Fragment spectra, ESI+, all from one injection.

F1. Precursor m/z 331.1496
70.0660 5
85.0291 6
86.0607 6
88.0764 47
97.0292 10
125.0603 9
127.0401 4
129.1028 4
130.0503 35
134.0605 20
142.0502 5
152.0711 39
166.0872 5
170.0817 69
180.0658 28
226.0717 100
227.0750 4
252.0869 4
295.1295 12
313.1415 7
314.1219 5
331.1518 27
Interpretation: Composition C14H23N2O7+; not identified further. Observed at 4.0 min.
Fragment ions: 70.0660: C4H8N+ | 85.0291: C4H5O2+ | 86.0607: C4H8NO+ | 88.0764: C4H10NO+ | 97.0292: C5H5O2+ | 125.0603: C7H9O2+ | 127.0401: C6H7O3+ | 129.1028: C6H13N2O+ | 130.0503: C5H8NO3+ | 134.0605: C8H8NO+ | 142.0502: C6H8NO3+ | 152.0711: C8H10NO2+ | 166.0872: C9H12NO2+ | 170.0817: C8H12NO3+ | 180.0658: C9H10NO3+ | 226.0717: C10H12NO5+ | 295.1295: C14H19N2O5+ | 313.1415: C14H21N2O6+ | 331.1518: C14H23N2O7+ (precursor)

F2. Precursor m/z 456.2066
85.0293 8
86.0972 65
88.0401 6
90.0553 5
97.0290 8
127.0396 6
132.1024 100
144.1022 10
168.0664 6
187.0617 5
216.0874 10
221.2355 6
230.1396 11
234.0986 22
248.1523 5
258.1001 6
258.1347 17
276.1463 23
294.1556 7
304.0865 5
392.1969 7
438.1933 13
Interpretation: Composition C18H34NO12+; not identified further. Observed at 4.0 min.
Fragment ions: 85.0293: C4H5O2+ | 86.0972: C5H12N+ | 88.0401: C3H6NO2+ | 90.0553: C3H8NO2+ | 97.0290: C5H5O2+ | 127.0396: C6H7O3+ | 132.1024: C6H14NO2+ | 144.1022: C7H14NO2+ | 168.0664: C8H10NO3+ | 187.0617: C8H11O5+ | 216.0874: C9H14NO5+ | 230.1396: C11H20NO4+ | 234.0986: C9H16NO6+ | 258.1347: C12H20NO5+ | 276.1463: C12H22NO6+ | 294.1556: C12H24NO7+

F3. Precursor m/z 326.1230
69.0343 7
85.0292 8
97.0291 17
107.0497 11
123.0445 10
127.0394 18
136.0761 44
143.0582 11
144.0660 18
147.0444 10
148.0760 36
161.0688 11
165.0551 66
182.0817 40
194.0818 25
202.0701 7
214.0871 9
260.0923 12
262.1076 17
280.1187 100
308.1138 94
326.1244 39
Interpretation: Composition C15H20NO7+; not identified further. Class: Carboxylic acids and derivatives. Observed at 4.1 min.
Fragment ions: 69.0343: C4H5O+ | 85.0292: C4H5O2+ | 97.0291: C5H5O2+ | 107.0497: C7H7O+ | 123.0445: C7H7O2+ | 127.0394: C6H7O3+ | 136.0761: C8H10NO+ | 144.0660: C6H10NO3+ | 147.0444: C9H7O2+ | 148.0760: C9H10NO+ | 165.0551: C9H9O3+ | 182.0817: C9H12NO3+ | 194.0818: C10H12NO3+ | 214.0871: C13H12NO2+ | 260.0923: C14H14NO4+ | 262.1076: C14H16NO4+ | 280.1187: C14H18NO5+ | 308.1138: C15H18NO6+ | 326.1244: C15H20NO7+ (precursor)

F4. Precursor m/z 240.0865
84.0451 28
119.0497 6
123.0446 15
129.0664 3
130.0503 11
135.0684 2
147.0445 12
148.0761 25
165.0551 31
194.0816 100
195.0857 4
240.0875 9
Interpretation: Composition C11H14NO5+; not identified further. Class: Carboxylic acids and derivatives. Observed at 4.1 min.
Fragment ions: 84.0451: C4H6NO+ | 119.0497: C8H7O+ | 123.0446: C7H7O2+ | 130.0503: C5H8NO3+ | 147.0445: C9H7O2+ | 148.0761: C9H10NO+ | 165.0551: C9H9O3+ | 194.0816: C10H12NO3+ | 240.0875: C11H14NO5+ (precursor)

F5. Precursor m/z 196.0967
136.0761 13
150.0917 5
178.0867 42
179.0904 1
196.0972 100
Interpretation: Composition C10H14NO3+; not identified further. Observed at 4.1 min.
Fragment ions: 136.0761: C8H10NO+ | 150.0917: C9H12NO+ | 178.0867: C10H12NO2+ | 196.0972: C10H14NO3+ (precursor)

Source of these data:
Source given for the study: cereal vinegar sediment (food)
Acquired on: Q Exactive HF-X
Study design: Untargeted LC-MS/MS profiling of the metabolite composition of cereal vinegar sediment, a precipitate from traditional grain vinegar. Runs are replicate extracts of the same sediment in positive mode; the hepatoprotective mouse study is not part of these runs.
Method: positive mode, HSS T3, Q Exactive HF-X
Extract: 80% methanol
Material: cereal vinegar sediment
Data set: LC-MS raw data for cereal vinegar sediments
Tags: cereal vinegar sediment, LC-MS
MassIVE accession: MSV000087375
